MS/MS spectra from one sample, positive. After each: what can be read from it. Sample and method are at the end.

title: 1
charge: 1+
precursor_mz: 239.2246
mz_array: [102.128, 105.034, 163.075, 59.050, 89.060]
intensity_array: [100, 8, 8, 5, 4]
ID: No annotation. RT = 20.1 min Collision energy 30.

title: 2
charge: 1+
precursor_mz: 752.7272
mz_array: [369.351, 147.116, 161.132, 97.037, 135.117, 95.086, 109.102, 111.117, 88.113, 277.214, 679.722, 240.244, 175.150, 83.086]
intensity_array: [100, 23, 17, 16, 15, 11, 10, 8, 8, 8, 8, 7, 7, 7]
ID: cholesteryl ester; CE 24:1; C51H90O2; [M+NH4]+. RT = 19.1 min Collision energy 30.
Peaks:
  m/z 83.086 C6H11+
  m/z 88.113 C5H14N+
  m/z 95.086 C7H11+
  m/z 109.102 C8H13+
  m/z 111.117 C8H15+
  m/z 135.117 C10H15+
  m/z 147.116 C11H15+
  m/z 175.150 C13H19+

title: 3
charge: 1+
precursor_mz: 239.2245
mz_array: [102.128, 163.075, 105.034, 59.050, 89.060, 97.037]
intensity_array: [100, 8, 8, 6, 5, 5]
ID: No confident match or formula. RT = 19.4 min Collision energy 30.

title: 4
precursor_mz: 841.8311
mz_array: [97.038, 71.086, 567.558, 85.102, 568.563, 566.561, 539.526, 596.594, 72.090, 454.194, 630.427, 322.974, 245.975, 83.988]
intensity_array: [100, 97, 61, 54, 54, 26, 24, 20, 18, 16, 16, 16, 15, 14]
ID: Unassigned. RT = 17.8 min Collision energy 30.

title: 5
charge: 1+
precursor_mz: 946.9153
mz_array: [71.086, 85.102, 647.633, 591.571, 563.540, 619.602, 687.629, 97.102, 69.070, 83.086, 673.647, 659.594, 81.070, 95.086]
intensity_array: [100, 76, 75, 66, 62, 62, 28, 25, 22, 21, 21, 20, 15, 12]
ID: Tentative composition C61H120NO5+. RT = 18.9 min Collision energy 30.
Peaks:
  m/z 69.070 C5H9+
  m/z 71.086 C5H11+
  m/z 81.070 C6H9+
  m/z 83.086 C6H11+
  m/z 85.102 C6H13+
  m/z 95.086 C7H11+
  m/z 97.102 C7H13+
  m/z 563.540 C37H71O3+

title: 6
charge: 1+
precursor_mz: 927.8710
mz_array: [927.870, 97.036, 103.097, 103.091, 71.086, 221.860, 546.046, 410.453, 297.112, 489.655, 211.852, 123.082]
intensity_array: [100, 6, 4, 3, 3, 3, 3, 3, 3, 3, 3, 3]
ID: Unknown. RT = 19.5 min Collision energy 30.

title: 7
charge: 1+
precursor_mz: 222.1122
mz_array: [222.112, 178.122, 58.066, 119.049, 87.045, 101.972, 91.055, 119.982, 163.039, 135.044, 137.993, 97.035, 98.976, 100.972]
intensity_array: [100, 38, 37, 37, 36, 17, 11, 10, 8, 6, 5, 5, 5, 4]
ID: The ion is C12H16NO3+. Estimated probability 0.99. RT = 22.6 min Collision energy 30.
Peaks:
  m/z 58.066 C3H8N+
  m/z 87.045 C4H7O2+
  m/z 91.055 C7H7+
  m/z 119.049 C8H7O+
  m/z 135.044 C8H7O2+ (loss of C4H9NO)
  m/z 163.039 C9H7O3+ (loss of C3H9N)
  m/z 178.122 C11H16NO+ (loss of CO2)
  m/z 222.112 C12H16NO3+ (precursor)

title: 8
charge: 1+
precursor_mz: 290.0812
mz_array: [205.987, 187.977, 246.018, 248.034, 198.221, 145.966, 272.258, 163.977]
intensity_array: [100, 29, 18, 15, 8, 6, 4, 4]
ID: Unknown. RT = 20.3 min Collision energy 30.

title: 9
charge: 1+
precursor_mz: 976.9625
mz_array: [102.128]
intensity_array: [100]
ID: Unknown. RT = 18.3 min Collision energy 30.

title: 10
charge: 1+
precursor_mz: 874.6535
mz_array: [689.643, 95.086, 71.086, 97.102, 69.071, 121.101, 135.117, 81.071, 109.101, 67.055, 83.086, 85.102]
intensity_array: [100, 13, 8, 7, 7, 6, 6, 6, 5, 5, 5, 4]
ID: PS 42:1, C48H92NO10P, [M+H]+; phosphatidylserine by its class-specific fragments. Only the total of carbons and double bonds is known. RT = 22.2 min Collision energy 30.
Peaks:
  m/z 67.055 C5H7+
  m/z 69.071 C5H9+
  m/z 71.086 C5H11+
  m/z 81.071 C6H9+
  m/z 83.086 C6H11+
  m/z 85.102 C6H13+
  m/z 95.086 C7H11+
  m/z 97.102 C7H13+
  m/z 109.101 C8H13+
  m/z 121.101 C9H13+
  m/z 135.117 C10H15+

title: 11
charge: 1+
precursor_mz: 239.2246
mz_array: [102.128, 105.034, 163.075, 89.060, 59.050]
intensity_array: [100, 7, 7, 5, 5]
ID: No confident match or formula. RT = 20.7 min Collision energy 30.

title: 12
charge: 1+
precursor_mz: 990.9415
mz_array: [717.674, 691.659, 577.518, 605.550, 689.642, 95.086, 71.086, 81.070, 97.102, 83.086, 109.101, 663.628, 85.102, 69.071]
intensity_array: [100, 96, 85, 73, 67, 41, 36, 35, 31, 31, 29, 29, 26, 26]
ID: triacylglycerol; TG 60:1; C63H120O6; [M+NH4]+. RT = 19.2 min Collision energy 30.
Peaks:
  m/z 69.071 C5H9+
  m/z 71.086 C5H11+
  m/z 81.070 C6H9+
  m/z 83.086 C6H11+
  m/z 85.102 C6H13+
  m/z 95.086 C7H11+
  m/z 97.102 C7H13+
  m/z 109.101 C8H13+
  m/z 605.550 C39H73O4+

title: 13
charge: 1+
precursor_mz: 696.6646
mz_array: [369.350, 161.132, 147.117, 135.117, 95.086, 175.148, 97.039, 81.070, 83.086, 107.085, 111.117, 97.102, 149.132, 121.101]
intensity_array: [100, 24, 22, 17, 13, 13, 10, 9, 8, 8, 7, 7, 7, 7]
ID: cholesteryl ester; CE 20:1; C47H82O2; [M+NH4]+. RT = 18.0 min Collision energy 30.
Peaks:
  m/z 81.070 C6H9+
  m/z 83.086 C6H11+
  m/z 95.086 C7H11+
  m/z 97.102 C7H13+
  m/z 107.085 C8H11+
  m/z 111.117 C8H15+
  m/z 121.101 C9H13+
  m/z 135.117 C10H15+
  m/z 147.117 C11H15+
  m/z 149.132 C11H17+
  m/z 161.132 C12H17+
  m/z 175.148 C13H19+

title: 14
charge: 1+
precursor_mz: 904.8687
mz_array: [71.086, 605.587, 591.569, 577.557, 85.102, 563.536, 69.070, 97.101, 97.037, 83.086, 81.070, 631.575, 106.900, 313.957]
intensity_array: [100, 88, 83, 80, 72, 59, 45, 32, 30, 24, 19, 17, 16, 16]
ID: Ion C58H114NO5+, likely [M+NH4]+ of C58H110O5; structure open. Estimated probability 0.91. RT = 18.1 min Collision energy 30.
Peaks:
  m/z 69.070 C5H9+
  m/z 71.086 C5H11+
  m/z 81.070 C6H9+
  m/z 83.086 C6H11+
  m/z 85.102 C6H13+
  m/z 97.101 C7H13+
  m/z 577.557 C38H73O3+
  m/z 605.587 C40H77O3+

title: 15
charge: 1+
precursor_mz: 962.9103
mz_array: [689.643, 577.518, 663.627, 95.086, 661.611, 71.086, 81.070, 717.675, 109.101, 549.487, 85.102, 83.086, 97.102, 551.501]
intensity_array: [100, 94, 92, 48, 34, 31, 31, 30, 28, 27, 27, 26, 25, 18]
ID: triacylglycerol; TG 58:1; C61H116O6; [M+NH4]+. Sum composition; the individual chains are not resolved. RT = 18.6 min Collision energy 30.
Peaks:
  m/z 71.086 C5H11+
  m/z 81.070 C6H9+
  m/z 83.086 C6H11+
  m/z 85.102 C6H13+
  m/z 95.086 C7H11+
  m/z 97.102 C7H13+
  m/z 109.101 C8H13+

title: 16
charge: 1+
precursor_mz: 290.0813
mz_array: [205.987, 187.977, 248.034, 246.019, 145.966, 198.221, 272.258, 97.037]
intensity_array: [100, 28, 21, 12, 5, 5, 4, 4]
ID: No annotation. RT = 20.7 min Collision energy 30.

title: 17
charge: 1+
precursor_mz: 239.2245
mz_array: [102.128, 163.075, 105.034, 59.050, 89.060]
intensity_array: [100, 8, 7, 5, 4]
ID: No confident match or formula. RT = 21.6 min Collision energy 30.

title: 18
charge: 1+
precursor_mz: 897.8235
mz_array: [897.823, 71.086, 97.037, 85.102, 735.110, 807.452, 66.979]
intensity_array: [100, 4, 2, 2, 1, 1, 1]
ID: Tentative composition C57H110NaO5+. RT = 18.4 min Collision energy 30.
Peaks:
  m/z 66.979 CNaO2+
  m/z 71.086 C5H11+
  m/z 85.102 C6H13+
  m/z 897.823 C57H110NaO5+ (precursor)

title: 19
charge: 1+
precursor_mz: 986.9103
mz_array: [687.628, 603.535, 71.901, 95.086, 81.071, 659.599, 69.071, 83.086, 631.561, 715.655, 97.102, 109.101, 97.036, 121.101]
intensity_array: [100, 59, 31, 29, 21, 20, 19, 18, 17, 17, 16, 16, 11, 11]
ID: triacylglycerol; TG 60:3; C63H116O6; [M+NH4]+. Only the total of carbons and double bonds is known. RT = 18.2 min Collision energy 30.
Peaks:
  m/z 69.071 C5H9+
  m/z 81.071 C6H9+
  m/z 83.086 C6H11+
  m/z 95.086 C7H11+
  m/z 97.102 C7H13+
  m/z 109.101 C8H13+
  m/z 121.101 C9H13+
  m/z 603.535 C39H71O4+
  m/z 659.599 C43H79O4+

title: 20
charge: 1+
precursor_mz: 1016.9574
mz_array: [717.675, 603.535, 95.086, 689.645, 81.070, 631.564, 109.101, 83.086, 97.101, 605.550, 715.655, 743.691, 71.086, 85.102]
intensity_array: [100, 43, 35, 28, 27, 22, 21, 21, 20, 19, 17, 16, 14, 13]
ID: triacylglycerol; TG 62:2; C65H122O6; [M+NH4]+. RT = 19.2 min Collision energy 30.
Peaks:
  m/z 71.086 C5H11+
  m/z 81.070 C6H9+
  m/z 83.086 C6H11+
  m/z 85.102 C6H13+
  m/z 95.086 C7H11+
  m/z 97.101 C7H13+
  m/z 109.101 C8H13+
  m/z 603.535 C39H71O4+
  m/z 605.550 C39H73O4+
  m/z 689.645 C45H85O4+
  m/z 743.691 C49H91O4+

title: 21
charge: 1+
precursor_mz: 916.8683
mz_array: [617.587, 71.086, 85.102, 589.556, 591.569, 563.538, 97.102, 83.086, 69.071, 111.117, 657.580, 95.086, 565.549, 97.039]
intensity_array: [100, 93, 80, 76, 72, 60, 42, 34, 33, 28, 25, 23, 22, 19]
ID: Ion C59H114NO5+, likely [M+NH4]+ of C59H110O5; structure open. Class: Glycerolipids. Estimated probability 0.91. RT = 18.0 min Collision energy 30.
Peaks:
  m/z 69.071 C5H9+
  m/z 71.086 C5H11+
  m/z 83.086 C6H11+
  m/z 85.102 C6H13+
  m/z 95.086 C7H11+
  m/z 97.102 C7H13+
  m/z 111.117 C8H15+
  m/z 589.556 C39H73O3+
  m/z 617.587 C41H77O3+

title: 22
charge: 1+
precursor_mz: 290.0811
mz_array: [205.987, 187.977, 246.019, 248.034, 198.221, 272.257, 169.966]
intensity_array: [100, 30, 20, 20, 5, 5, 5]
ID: No annotation. RT = 20.1 min Collision energy 30.

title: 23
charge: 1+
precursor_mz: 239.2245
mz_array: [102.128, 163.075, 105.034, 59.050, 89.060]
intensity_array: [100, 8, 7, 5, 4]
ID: Not annotated. RT = 19.7 min Collision energy 30.

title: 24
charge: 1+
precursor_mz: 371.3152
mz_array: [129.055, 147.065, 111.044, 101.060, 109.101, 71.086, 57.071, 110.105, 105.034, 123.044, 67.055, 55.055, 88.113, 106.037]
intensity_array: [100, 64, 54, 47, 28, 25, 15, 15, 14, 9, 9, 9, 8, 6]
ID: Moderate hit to Di(2-ethylhexyl) adipate, CCCCC(CC)COC(=O)CCCCC(=O)OCC(CC)CCCC; C22H42O4 as [M+H]+. The formula is firmer than the structure. Compound class: Fatty Acyls. RT = 20.8 min Collision energy 30.
Peaks:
  m/z 55.055 C4H7+
  m/z 57.071 C4H9+
  m/z 71.086 C5H11+
  m/z 101.060 C5H9O2+
  m/z 111.044 C6H7O2+
  m/z 129.055 C6H9O3+
  m/z 147.065 C6H11O4+

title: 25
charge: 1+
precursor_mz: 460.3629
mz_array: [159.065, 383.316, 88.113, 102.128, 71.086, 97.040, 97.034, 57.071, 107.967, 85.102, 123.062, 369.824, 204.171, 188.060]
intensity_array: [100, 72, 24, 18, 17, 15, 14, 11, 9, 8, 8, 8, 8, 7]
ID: The ion is C25H50NO6+. Class: Glycerolipids. Estimated probability 0.97. RT = 18.0 min Collision energy 30.
Peaks:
  m/z 57.071 C4H9+
  m/z 71.086 C5H11+
  m/z 85.102 C6H13+
  m/z 159.065 C7H11O4+
  m/z 383.316 C23H43O4+ (loss of C2H7NO2)

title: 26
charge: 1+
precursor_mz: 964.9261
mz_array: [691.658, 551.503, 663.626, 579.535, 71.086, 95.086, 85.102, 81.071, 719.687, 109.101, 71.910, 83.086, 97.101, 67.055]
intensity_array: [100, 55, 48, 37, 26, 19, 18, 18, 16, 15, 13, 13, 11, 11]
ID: Lipid: TG 58:0 (C61H118O6, [M+NH4]+). RT = 19.2 min Collision energy 30.
Peaks:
  m/z 67.055 C5H7+
  m/z 71.086 C5H11+
  m/z 81.071 C6H9+
  m/z 83.086 C6H11+
  m/z 85.102 C6H13+
  m/z 95.086 C7H11+
  m/z 97.101 C7H13+
  m/z 109.101 C8H13+
  m/z 579.535 C37H71O4+

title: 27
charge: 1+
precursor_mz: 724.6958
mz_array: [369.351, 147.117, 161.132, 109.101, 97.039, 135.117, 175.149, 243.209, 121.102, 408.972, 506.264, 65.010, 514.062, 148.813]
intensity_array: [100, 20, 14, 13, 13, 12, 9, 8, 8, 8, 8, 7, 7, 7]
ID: Lipid: CE 22:1 (C49H86O2, [M+NH4]+). RT = 18.6 min Collision energy 30.
Peaks:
  m/z 109.101 C8H13+
  m/z 121.102 C9H13+
  m/z 135.117 C10H15+
  m/z 147.117 C11H15+
  m/z 161.132 C12H17+
  m/z 175.149 C13H19+

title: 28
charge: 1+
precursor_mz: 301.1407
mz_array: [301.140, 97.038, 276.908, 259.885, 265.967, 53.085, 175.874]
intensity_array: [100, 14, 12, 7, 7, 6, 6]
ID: Not annotated. RT = 21.9 min Collision energy 30.

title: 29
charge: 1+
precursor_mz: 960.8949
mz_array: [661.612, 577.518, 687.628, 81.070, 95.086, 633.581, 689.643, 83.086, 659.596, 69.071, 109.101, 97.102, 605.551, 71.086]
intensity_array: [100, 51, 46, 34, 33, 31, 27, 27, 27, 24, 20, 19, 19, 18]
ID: [M+NH4]+ of TG 58:2, C61H114O6 (rule-based lipid annotation). RT = 18.2 min Collision energy 30.
Peaks:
  m/z 69.071 C5H9+
  m/z 71.086 C5H11+
  m/z 81.070 C6H9+
  m/z 83.086 C6H11+
  m/z 95.086 C7H11+
  m/z 97.102 C7H13+
  m/z 109.101 C8H13+
  m/z 605.551 C39H73O4+

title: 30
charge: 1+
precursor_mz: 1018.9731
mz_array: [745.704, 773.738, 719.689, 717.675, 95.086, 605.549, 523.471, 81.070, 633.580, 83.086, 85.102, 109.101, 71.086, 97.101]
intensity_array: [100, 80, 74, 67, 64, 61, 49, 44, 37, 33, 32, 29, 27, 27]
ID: triacylglycerol; TG 62:1; C65H124O6; [M+NH4]+. RT = 19.8 min Collision energy 30.
Peaks:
  m/z 71.086 C5H11+
  m/z 81.070 C6H9+
  m/z 83.086 C6H11+
  m/z 85.102 C6H13+
  m/z 95.086 C7H11+
  m/z 97.101 C7H13+
  m/z 109.101 C8H13+
  m/z 773.738 C51H97O4+

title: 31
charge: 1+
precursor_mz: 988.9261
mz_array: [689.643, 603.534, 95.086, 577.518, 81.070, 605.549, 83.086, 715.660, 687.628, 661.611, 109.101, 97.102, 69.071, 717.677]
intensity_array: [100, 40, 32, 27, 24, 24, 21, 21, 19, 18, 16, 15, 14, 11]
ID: Level 3: TG 60:2 | C63H118O6 | [M+NH4]+. Only the total of carbons and double bonds is known. RT = 18.7 min Collision energy 30.
Peaks:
  m/z 69.071 C5H9+
  m/z 81.070 C6H9+
  m/z 83.086 C6H11+
  m/z 95.086 C7H11+
  m/z 97.102 C7H13+
  m/z 109.101 C8H13+
  m/z 603.534 C39H71O4+
  m/z 715.660 C47H87O4+
  m/z 717.677 C47H89O4+

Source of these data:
Source: Mus musculus
Mass spectrometer: Thermo Q Exactive Plus Orbitrap
Study design: Mouse N2A cells lacking Piezo1 were transfected with an empty tdTomato vector (mock), TMEM120A or TMEM120B. Lipid profiles were compared to test whether TMEM120A changes cellular lipid content, which could explain its inhibition of PIEZO2 channels.
Time: 48 hours after transfection
Strain: N2A Piezo1 knockout cell line
Method: positive ionization, reversed phase lipidomics
Material: Neuro2A cells
Run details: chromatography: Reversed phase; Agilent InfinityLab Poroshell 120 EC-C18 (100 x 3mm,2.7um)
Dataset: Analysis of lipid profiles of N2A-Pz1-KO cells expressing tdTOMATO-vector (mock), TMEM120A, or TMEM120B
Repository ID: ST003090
